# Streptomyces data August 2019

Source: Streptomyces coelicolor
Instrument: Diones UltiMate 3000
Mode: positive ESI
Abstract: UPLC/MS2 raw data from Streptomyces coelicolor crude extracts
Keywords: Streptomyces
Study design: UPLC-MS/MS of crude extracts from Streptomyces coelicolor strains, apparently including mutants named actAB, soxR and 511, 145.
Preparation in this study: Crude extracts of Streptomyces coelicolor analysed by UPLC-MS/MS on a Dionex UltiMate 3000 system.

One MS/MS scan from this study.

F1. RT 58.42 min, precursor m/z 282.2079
232.170 = 999 "C15H22NO+ (loss of CH6O2)"; 122.060 = 585 "C7H8NO+"; 148.076 = 288 "C9H10NO+"; 138.092 = 179 "C8H12NO+"; 113.024 = 125 "C5H5O3+"; 121.065 = 109 "C8H9O+"; 250.180 = 106 "C15H24NO2+ (loss of CH4O)"; 113.097 = 74 "C7H13O+"; 204.174 = 64 "C14H22N+ (loss of C2H6O3)"; 149.060 = 60 "C9H9O2+"; 108.044 = 46 "C6H6NO+"; 110.061 = 45 "C6H8NO+"; 85.102 = 42 "C6H13+"; 67.055 = 37; 81.071 = 36; 94.066 = 35
Call: Ion formula C16H28NO3+; adduct and structure open. Confidence 0.96.
